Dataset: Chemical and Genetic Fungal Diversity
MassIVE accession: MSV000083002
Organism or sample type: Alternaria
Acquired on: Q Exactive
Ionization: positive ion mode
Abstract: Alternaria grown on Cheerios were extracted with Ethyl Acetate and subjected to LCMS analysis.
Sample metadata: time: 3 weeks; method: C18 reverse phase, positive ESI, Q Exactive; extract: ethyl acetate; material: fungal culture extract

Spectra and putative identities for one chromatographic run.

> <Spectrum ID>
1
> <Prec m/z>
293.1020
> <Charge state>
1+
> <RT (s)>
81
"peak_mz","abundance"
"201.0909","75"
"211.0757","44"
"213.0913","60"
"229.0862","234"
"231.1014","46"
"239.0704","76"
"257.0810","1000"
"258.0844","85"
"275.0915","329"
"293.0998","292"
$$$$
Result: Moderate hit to Altenuene, COc1cc(O)c2c(c1)C1=CC(O)C(O)CC1(C)OC2=O; C15H16O6 as [M+H]+. The formula is firmer than the structure.
Peaks:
- 201.0909: C13H13O2+ (loss of C2H4O4)
- 211.0757: C14H11O2+ (loss of CH6O4)
- 213.0913: C14H13O2+ (loss of CH4O4)
- 229.0862: C14H13O3+ (loss of CH2O2 + H2O)
- 231.1014: C14H15O3+ (loss of CH2O3)
- 239.0704: C15H11O3+ (loss of 3 H2O)
- 257.0810: C15H13O4+ (loss of 2 H2O)
- 275.0915: C15H15O5+ (loss of H2O)
- 293.0998: precursor

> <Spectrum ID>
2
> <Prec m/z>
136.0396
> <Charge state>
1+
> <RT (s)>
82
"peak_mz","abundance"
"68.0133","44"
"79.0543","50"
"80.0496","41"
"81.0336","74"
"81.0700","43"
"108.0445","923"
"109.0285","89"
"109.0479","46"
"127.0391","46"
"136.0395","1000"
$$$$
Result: Ion formula C7H6NO2+; adduct and structure open. Possibly formed in the source. (p = 0.98).
Peaks:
- 68.0133: C3H2NO+ (loss of C4H4O)
- 80.0496: C5H6N+ (loss of C2O2)
- 81.0336: C5H5O+ (loss of C2HNO)
- 108.0445: C6H6NO+ (loss of CO)
- 109.0285: C6H5O2+ (loss of HCN)
- 136.0395: precursor

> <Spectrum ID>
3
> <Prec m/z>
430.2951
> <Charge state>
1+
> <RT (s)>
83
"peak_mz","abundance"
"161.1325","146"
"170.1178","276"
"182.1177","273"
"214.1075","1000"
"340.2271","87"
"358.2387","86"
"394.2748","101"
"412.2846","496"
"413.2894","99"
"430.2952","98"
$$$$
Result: [M+H]+ of C26H39NO4; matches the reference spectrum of CCC(C)c1c(O)c(C(=O)C2C3C(C)CC(C)CC3C=CC2C2(C)OC2C)c(O)n1C.
Peaks:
- 161.1325: C12H17+
- 170.1178: C9H16NO2+ (piece *c1c(O)c(C(C)CC)n(C)c1O)
- 182.1177: C10H16NO2+
- 214.1075: C10H16NO4+
- 340.2271: C22H30NO2+ (loss of C4H10O2)
- 358.2387: C22H32NO3+ (piece *C1C=CC2CC(C)CC(C)C2C1C(=O)c1c(O)c(C(C)CC)n(C)c1O)
- 394.2748: C26H36NO2+ (loss of 2 H2O)
- 412.2846: C26H38NO3+ (loss of H2O)
- 430.2952: precursor

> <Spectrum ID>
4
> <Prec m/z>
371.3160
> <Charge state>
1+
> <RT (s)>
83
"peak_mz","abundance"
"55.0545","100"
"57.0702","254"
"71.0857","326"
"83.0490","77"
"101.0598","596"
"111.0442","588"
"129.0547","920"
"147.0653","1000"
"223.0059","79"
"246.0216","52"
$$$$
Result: Level 2: Di(2-ethylhexyl) adipate | C22H42O4 | [M+H]+ | CCCCC(CC)COC(=O)CCCCC(=O)OCC(CC)CCCC.
Peaks:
- 55.0545: C4H7+
- 57.0702: C4H9+ (piece *CCCC)
- 71.0857: C5H11+
- 83.0490: C5H7O+
- 101.0598: C5H9O2+
- 111.0442: C6H7O2+
- 129.0547: C6H9O3+
- 147.0653: C6H11O4+

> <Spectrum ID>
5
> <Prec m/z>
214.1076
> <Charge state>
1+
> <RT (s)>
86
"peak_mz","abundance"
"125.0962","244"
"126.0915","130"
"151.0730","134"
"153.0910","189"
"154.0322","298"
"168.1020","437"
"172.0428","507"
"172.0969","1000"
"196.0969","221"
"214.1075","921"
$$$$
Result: Ion formula C10H16NO4+; adduct and structure open. (p = 1.00).
Peaks:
- 125.0962: C8H13O+ (loss of C2H3NO3)
- 126.0915: C7H12NO+ (loss of C3H4O3)
- 153.0910: C9H13O2+ (loss of CH3NO2)
- 168.1020: C9H14NO2+ (loss of CH2O2)
- 172.0969: C8H14NO3+ (loss of C2H2O)
- 196.0969: C10H14NO3+ (loss of H2O)
- 214.1075: precursor

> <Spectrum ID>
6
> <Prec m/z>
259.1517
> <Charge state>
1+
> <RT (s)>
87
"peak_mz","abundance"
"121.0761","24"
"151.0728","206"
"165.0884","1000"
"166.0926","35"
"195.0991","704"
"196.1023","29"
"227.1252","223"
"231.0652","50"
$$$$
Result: Likely formula C9H18N6O3 ([M+H]+, ion C9H19N6O3+). (p = 0.97).
Ranked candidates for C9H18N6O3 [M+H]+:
- 0.45 COCNc1nc(NCOC)nc(NCOC)n1
- 0.24 COCNc1nc(N)nc(N(COC)COC)n1
- 0.31 something else
Peaks:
- 165.0884: C6H9N6+ (loss of C3H10O3)
- 195.0991: C7H11N6O+ (loss of C2H8O2)
- 227.1252: C8H15N6O2+ (loss of CH4O)

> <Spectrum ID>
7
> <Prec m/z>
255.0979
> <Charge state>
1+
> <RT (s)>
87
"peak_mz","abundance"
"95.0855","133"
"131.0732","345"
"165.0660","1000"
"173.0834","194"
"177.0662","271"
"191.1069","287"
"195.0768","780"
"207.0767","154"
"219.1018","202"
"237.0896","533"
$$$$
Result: Ion formula C11H15N2O5+; adduct and structure open. (p = 1.00).
Peaks:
- 95.0855: C7H11+ (loss of C4H4N2O5)
- 131.0732: C9H9N+•
- 165.0660: C8H9N2O2+ (loss of C3H6O3)
- 177.0662: C9H9N2O2+ (loss of C2H6O3)
- 195.0768: C9H11N2O3+ (loss of C2H4O2)
- 207.0767: C10H11N2O3+ (loss of CH4O2)

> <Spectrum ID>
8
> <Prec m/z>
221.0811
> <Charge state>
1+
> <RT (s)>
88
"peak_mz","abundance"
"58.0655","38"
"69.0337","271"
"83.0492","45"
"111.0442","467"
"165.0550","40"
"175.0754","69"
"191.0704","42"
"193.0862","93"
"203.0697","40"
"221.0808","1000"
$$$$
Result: Ion formula C12H13O4+; adduct and structure open. (p = 0.99).
Peaks:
- 69.0337: C4H5O+ (loss of C8H8O3)
- 83.0492: C5H7O+ (loss of C7H6O3)
- 111.0442: C6H7O2+ (loss of C6H6O2)
- 165.0550: C9H9O3+ (loss of C3H4O)
- 175.0754: C11H11O2+ (loss of CH2O2)
- 191.0704: C11H11O3+ (loss of CH2O)
- 193.0862: C11H13O3+ (loss of CO)
- 203.0697: C12H11O3+ (loss of H2O)
- 221.0808: precursor

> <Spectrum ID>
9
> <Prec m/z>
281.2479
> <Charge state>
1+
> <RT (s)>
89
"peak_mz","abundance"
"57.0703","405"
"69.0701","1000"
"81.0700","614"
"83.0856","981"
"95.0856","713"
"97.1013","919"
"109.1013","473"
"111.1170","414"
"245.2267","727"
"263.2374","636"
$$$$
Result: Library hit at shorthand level: FA 18:2 | C18H32O2 | [M+H]+. The chain is known only by its carbons and double bonds.
Peaks:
- 57.0703: C4H9+
- 69.0701: C5H9+
- 81.0700: C6H9+
- 83.0856: C6H11+ (loss of C12H22O2)
- 95.0856: C7H11+ (loss of C11H22O2)
- 97.1013: C7H13+ (loss of C11H20O2)
- 109.1013: C8H13+ (loss of C10H20O2)
- 111.1170: C8H15+ (loss of C10H18O2)
- 245.2267: C18H29+ (loss of 2 H2O)
- 263.2374: C18H31O+ (loss of H2O)

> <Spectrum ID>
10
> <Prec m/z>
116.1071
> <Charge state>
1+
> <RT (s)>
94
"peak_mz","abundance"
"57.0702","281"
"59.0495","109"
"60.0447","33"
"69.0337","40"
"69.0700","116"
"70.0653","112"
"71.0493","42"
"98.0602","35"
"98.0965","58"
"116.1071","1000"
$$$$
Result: Ion formula C6H14NO+; adduct and structure open. (p = 1.00).
Peaks:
- 57.0702: C4H9+ (loss of C2H5NO)
- 59.0495: C3H7O+ (loss of C3H7N)
- 60.0447: C2H6NO+ (loss of C4H8)
- 69.0700: C5H9+ (loss of CH5NO)
- 70.0653: C4H8N+ (loss of C2H6O)
- 71.0493: C4H7O+ (loss of C2H7N)
- 98.0965: C6H12N+ (loss of H2O)
- 116.1071: precursor

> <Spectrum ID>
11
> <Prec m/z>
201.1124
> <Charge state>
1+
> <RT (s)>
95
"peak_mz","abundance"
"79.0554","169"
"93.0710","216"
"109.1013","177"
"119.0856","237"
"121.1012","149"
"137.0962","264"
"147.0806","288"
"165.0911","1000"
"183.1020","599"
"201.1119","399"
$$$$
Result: Ion formula C10H17O4+; adduct and structure open. (p = 1.00).
Peaks:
- 109.1013: C8H13+ (loss of C2H4O4)
- 119.0856: C9H11+ (loss of CH6O4)
- 137.0962: C9H13O+ (loss of CH2O2 + H2O)
- 147.0806: C10H11O+ (loss of 3 H2O)
- 165.0911: C10H13O2+ (loss of 2 H2O)
- 183.1020: C10H15O3+ (loss of H2O)
- 201.1119: precursor

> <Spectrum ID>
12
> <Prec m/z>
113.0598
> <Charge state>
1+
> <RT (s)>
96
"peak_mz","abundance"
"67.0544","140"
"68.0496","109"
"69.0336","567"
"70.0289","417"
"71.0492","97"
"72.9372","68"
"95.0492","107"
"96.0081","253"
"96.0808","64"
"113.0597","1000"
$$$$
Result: Ion formula C6H9O2+; adduct and structure open. (p = 1.00).
Ranked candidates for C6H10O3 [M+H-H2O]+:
- 0.14 (Hydroxyethyl)methacrylate, C=C(C)C(=O)OCCO
- 0.86 something else
Peaks:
- 67.0544: C5H7+ (loss of CH2O2)
- 69.0336: C4H5O+ (loss of C2H4O)
- 71.0492: C4H7O+ (loss of C2H2O)
- 95.0492: C6H7O+ (loss of H2O)
- 113.0597: precursor

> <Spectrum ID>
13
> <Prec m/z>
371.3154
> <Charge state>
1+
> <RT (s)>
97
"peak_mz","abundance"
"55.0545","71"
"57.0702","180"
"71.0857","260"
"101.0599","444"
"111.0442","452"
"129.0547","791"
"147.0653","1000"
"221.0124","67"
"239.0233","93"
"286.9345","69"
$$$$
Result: Level 3: C22H42O4 | [M+H]+ | Di(2-ethylhexyl) adipate or isomer | CCCCC(CC)COC(=O)CCCCC(=O)OCC(CC)CCCC.
Peaks:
- 55.0545: C4H7+
- 57.0702: C4H9+
- 71.0857: C5H11+
- 101.0599: C5H9O2+
- 111.0442: C6H7O2+
- 129.0547: C6H9O3+
- 147.0653: C6H11O4+

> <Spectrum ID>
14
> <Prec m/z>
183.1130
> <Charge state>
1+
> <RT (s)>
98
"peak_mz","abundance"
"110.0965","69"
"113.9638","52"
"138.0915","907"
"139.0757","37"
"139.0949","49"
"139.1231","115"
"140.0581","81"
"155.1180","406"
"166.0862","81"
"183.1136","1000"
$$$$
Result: Likely formula C9H14N2O2 ([M+H]+, ion C9H15N2O2+). (p = 0.80).
Peaks:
- 110.0965: C7H12N+ (loss of C2H3NO2)
- 138.0915: C8H12NO+ (loss of CH3NO)
- 139.0757: C8H11O2+ (loss of CH4N2)
- 139.1231: C8H15N2+ (loss of CO2)
- 155.1180: C8H15N2O+ (loss of CO)
- 166.0862: C9H12NO2+ (loss of NH3)
- 183.1136: precursor

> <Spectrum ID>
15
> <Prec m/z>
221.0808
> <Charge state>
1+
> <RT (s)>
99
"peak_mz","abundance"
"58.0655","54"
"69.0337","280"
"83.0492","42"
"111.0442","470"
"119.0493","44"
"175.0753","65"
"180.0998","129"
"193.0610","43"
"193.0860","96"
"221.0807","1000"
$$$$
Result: Ion formula C12H13O4+; adduct and structure open. (p = 0.99).
Peaks:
- 69.0337: C4H5O+ (loss of C8H8O3)
- 83.0492: C5H7O+ (loss of C7H6O3)
- 111.0442: C6H7O2+ (loss of C6H6O2)
- 119.0493: C8H7O+ (loss of C4H6O3)
- 175.0753: C11H11O2+ (loss of CH2O2)
- 193.0860: C11H13O3+ (loss of CO)
- 221.0807: precursor

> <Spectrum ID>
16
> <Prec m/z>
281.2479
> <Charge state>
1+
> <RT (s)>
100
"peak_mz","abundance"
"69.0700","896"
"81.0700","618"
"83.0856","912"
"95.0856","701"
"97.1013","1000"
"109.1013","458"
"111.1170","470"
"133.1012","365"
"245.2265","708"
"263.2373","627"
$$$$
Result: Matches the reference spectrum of FA 18:2: C18H32O2, ion [M+H]+. Double-bond position and branching are not determined.
Peaks:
- 69.0700: C5H9+
- 81.0700: C6H9+
- 83.0856: C6H11+ (loss of C12H22O2)
- 95.0856: C7H11+ (loss of C11H22O2)
- 97.1013: C7H13+ (loss of C11H20O2)
- 109.1013: C8H13+ (loss of C10H20O2)
- 111.1170: C8H15+ (loss of C10H18O2)
- 133.1012: C10H13+ (loss of C8H20O2)
- 245.2265: C18H29+ (loss of 2 H2O)
- 263.2373: C18H31O+ (loss of H2O)

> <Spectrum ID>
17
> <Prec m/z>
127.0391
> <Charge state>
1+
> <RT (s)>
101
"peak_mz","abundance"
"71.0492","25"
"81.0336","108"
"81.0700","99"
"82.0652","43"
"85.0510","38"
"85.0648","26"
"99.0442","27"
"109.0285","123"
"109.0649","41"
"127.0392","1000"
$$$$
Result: Ion formula C6H7O3+; adduct and structure open. (p = 1.00).
Peaks:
- 71.0492: C4H7O+ (loss of C2O2)
- 81.0336: C5H5O+ (loss of CH2O2)
- 99.0442: C5H7O2+ (loss of CO)
- 109.0285: C6H5O2+ (loss of H2O)
- 127.0392: precursor

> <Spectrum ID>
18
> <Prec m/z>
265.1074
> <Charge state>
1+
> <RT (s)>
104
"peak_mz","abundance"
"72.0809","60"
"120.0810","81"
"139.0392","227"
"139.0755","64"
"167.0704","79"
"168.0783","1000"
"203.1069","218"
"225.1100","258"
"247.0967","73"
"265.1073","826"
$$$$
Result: Ion formula C14H17O5+; adduct and structure open. (p = 0.99).
Peaks:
- 139.0392: C7H7O3+ (loss of C7H10O2)
- 139.0755: C8H11O2+ (loss of C6H6O3)
- 167.0704: C9H11O3+ (loss of C5H6O2)
- 168.0783: C9H12O3+•
- 203.1069: C13H15O2+ (loss of CH2O3)
- 247.0967: C14H15O4+ (loss of H2O)
- 265.1073: precursor

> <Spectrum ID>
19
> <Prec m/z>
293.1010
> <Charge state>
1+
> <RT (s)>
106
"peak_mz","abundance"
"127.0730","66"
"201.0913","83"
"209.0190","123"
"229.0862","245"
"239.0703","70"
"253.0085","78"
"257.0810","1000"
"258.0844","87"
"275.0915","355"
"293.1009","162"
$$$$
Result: Tentative: Altenuene (C15H16O6, [M+H]+), COc1cc(O)c2c(c1)C1=CC(O)C(O)CC1(C)OC2=O, or a close isomer.
Peaks:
- 201.0913: C13H13O2+ (loss of C2H4O4)
- 229.0862: C14H13O3+ (loss of CH2O2 + H2O)
- 239.0703: C15H11O3+ (loss of 3 H2O)
- 257.0810: C15H13O4+ (loss of 2 H2O)
- 275.0915: C15H15O5+ (loss of H2O)
- 293.1009: precursor

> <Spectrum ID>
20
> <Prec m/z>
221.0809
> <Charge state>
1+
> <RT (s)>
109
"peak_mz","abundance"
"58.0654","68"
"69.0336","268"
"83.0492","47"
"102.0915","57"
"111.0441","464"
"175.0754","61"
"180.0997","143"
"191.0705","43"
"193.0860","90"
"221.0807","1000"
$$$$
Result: Ion formula C12H13O4+; adduct and structure open. (p = 0.99).
Peaks:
- 69.0336: C4H5O+ (loss of C8H8O3)
- 83.0492: C5H7O+ (loss of C7H6O3)
- 111.0441: C6H7O2+ (loss of C6H6O2)
- 175.0754: C11H11O2+ (loss of CH2O2)
- 191.0705: C11H11O3+ (loss of CH2O)
- 193.0860: C11H13O3+ (loss of CO)
- 221.0807: precursor
